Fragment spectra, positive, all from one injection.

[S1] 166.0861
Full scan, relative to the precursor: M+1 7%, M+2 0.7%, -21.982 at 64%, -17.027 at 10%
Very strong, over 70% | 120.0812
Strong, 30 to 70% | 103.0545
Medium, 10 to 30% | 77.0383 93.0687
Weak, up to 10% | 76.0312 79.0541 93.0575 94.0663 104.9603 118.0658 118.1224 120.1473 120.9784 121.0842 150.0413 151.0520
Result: [M+H]+, C9H11NO2, NC(Cc1ccccc1)C(=O)O, Phenylalanine [level 2]. Compound class: Organic acids and derivatives > Carboxylic acids and derivatives. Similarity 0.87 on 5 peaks. Observed at 100 s. Collision energy 15.

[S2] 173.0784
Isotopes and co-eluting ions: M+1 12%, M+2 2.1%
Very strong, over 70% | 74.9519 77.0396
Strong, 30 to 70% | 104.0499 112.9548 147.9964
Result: Unassigned. Observed at 107 s. Collision energy 15.

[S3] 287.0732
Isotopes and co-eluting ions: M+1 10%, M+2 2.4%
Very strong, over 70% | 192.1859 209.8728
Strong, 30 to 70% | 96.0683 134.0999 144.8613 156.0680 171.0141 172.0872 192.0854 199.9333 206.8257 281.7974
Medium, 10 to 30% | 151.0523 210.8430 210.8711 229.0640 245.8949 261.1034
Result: Unassigned. Observed at 161 s. Collision energy 15.

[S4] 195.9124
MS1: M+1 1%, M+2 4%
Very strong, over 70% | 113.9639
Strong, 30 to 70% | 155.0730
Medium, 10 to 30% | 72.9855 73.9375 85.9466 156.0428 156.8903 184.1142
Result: Unassigned. Observed at 189 s. Collision energy 15.

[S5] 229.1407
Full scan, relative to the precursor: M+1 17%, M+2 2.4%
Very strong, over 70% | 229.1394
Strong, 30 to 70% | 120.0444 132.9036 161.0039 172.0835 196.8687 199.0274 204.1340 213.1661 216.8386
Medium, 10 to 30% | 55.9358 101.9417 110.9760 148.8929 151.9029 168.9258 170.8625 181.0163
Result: Unknown. Observed at 214 s. Collision energy 15.

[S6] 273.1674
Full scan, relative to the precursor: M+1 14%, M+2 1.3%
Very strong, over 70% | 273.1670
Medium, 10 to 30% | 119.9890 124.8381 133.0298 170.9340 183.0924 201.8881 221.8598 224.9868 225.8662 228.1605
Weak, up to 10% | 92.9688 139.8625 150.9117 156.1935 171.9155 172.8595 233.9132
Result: No confident match or formula. Observed at 217 s. Collision energy 15.

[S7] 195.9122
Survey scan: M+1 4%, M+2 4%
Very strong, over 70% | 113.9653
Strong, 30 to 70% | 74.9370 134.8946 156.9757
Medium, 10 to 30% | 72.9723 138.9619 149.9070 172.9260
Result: Not annotated. Observed at 222 s. Collision energy 15.

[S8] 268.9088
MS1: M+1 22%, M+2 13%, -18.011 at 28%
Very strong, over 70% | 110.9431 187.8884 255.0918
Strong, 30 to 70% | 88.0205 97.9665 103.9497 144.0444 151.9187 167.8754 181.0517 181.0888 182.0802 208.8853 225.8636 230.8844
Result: Not annotated. Observed at 263 s. Collision energy 15.

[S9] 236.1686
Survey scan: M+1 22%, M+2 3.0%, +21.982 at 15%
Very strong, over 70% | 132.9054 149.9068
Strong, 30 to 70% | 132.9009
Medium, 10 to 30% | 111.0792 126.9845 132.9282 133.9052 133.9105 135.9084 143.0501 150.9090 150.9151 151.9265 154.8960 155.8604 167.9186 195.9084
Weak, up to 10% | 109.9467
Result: Unknown. Observed at 263 s. Collision energy 15.

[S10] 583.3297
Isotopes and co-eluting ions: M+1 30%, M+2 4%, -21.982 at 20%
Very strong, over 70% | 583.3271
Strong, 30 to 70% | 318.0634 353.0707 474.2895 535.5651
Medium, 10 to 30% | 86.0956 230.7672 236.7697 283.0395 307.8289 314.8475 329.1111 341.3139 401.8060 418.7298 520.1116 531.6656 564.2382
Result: No annotation. Observed at 280 s. Collision energy 15.

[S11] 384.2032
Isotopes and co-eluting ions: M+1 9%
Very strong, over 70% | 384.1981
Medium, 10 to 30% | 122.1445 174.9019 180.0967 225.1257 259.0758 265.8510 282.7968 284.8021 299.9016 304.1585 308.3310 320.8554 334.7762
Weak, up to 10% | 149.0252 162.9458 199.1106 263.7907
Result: No annotation. Observed at 290 s. Collision energy 15.

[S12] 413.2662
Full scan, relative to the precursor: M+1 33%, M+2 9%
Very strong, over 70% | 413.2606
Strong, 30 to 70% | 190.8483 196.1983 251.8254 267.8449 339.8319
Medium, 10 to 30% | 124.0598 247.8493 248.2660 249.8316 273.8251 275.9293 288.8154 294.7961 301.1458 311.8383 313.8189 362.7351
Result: No confident match or formula. Observed at 299 s. Collision energy 15.

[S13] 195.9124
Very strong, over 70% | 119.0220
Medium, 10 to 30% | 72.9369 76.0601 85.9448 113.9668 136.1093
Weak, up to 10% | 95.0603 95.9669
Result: Unknown. Observed at 318 s. Collision energy 15.

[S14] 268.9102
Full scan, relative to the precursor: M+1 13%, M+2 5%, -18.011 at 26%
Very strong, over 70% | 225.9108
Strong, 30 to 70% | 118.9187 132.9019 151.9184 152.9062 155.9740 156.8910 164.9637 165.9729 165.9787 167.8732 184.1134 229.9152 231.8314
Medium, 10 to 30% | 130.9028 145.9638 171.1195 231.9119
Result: Unknown. Observed at 327 s. Collision energy 15.

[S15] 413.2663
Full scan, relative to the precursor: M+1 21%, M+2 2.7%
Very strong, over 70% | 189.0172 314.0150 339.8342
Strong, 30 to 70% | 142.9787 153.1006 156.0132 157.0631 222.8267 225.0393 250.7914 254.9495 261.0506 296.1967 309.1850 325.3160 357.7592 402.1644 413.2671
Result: Not annotated. Observed at 339 s. Collision energy 15.

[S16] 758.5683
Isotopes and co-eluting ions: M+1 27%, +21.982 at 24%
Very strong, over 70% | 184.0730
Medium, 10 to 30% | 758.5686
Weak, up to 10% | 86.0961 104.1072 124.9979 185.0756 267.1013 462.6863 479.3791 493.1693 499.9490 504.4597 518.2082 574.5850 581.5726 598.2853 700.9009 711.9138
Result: [M+H]+ of PC 34:2, C42H80NO8P (rule-based lipid annotation). Only the total of carbons and double bonds is known. Observed at 343 s. Collision energy 15.

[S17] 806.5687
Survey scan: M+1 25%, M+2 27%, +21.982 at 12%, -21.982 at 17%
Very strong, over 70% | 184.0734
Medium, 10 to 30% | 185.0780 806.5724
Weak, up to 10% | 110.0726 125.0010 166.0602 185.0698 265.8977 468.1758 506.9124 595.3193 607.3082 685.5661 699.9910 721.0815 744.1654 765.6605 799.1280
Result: PC 38:6, C46H80NO8P, [M+H]+; phosphatidylcholine by its class-specific fragments. Sum composition; the individual chains are not resolved. Observed at 343 s. Collision energy 15.

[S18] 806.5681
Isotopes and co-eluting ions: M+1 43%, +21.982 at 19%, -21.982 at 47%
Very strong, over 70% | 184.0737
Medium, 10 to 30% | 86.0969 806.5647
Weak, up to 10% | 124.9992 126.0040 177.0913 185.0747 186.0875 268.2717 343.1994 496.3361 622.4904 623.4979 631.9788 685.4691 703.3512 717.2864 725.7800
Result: phosphatidylcholine; PC 38:6; C46H80NO8P; [M+H]+. Observed at 352 s. Collision energy 15.

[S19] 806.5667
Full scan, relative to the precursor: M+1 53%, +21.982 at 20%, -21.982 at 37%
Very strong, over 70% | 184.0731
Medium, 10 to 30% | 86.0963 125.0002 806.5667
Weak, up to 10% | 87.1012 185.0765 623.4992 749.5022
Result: Fragments are those of a phosphatidylcholine. Mass fits PC 38:6, C46H80NO8P, as [M+H]+. Observed at 358 s. Collision energy 15.

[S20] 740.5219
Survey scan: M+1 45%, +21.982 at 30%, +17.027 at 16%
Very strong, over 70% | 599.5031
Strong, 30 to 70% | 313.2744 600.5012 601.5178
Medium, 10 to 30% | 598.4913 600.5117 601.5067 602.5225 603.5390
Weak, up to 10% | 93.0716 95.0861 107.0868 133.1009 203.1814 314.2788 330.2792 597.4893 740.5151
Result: Fragments are those of a phosphatidylethanolamine. Mass fits PE 36:4, C41H74NO8P, as [M+H]+. Observed at 363 s. Collision energy 15.

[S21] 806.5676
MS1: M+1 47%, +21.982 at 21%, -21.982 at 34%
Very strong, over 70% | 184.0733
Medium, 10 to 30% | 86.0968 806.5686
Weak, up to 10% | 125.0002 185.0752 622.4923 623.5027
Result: Level 3: PC 38:6 | C46H80NO8P | [M+H]+. Observed at 366 s. Collision energy 15.

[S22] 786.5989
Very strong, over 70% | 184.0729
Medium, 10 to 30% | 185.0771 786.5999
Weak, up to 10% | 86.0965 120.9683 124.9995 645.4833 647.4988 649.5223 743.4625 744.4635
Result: Ion formula C44H85NO8P+; adduct and structure open. Likely class: Glycerophospholipids. Confidence 1.00. Observed at 367 s. Collision energy 15.

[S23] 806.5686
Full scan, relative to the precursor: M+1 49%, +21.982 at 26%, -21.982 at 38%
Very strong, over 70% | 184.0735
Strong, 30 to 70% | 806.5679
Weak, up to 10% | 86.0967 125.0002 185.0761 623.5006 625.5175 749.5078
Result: Fragments are those of a phosphatidylcholine. Mass fits PC 38:6, C46H80NO8P, as [M+H]+. Sum composition; the individual chains are not resolved. Observed at 375 s. Collision energy 15.

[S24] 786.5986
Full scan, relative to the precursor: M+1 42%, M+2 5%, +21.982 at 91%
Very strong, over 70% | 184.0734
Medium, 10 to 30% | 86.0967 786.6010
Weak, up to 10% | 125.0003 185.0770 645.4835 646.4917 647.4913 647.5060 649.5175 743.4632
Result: [M+H]+ of PC 36:2, C44H84NO8P (rule-based lipid annotation). Observed at 376 s. Collision energy 15.

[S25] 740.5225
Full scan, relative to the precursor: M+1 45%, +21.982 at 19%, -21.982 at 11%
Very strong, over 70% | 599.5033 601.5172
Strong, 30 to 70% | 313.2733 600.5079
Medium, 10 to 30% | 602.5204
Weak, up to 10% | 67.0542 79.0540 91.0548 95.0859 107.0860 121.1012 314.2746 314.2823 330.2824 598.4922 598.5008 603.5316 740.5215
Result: Lipid: PE 36:4 (C41H74NO8P, [M+H]+). Only the total of carbons and double bonds is known. Observed at 377 s. Collision energy 15.

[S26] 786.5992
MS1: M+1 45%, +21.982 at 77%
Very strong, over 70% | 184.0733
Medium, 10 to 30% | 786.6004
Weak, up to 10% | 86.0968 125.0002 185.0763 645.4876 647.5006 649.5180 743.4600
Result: PC 36:2, C44H84NO8P, [M+H]+; phosphatidylcholine by its class-specific fragments. Observed at 385 s. Collision energy 15.

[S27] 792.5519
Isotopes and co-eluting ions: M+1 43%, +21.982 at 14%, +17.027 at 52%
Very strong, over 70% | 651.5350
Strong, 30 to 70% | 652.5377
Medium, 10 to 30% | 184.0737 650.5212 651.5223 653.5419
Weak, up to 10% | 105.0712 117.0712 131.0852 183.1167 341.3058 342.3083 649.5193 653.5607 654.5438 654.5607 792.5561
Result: Ion formula C45H79NO8P+; adduct and structure open. Likely class: Glycerophospholipids. Confidence 1.00. Observed at 388 s. Collision energy 15.

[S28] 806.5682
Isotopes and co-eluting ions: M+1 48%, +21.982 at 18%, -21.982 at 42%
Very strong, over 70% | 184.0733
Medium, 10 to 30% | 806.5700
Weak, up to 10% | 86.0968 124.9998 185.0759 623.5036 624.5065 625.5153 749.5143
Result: Lipid: PC 38:6 (C46H80NO8P, [M+H]+). Sum composition; the individual chains are not resolved. Observed at 393 s. Collision energy 15.

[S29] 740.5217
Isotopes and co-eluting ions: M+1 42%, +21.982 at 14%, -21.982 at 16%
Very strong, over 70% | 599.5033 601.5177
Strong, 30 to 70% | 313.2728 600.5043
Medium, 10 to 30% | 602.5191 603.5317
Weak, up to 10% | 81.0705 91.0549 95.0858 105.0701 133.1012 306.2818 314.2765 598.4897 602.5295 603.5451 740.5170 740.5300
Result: Fragments are those of a phosphatidylethanolamine. Mass fits PE 36:4, C41H74NO8P, as [M+H]+. Only the total of carbons and double bonds is known. Observed at 394 s. Collision energy 15.

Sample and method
Mass spectrometer: Waters SYNAPT G2-S
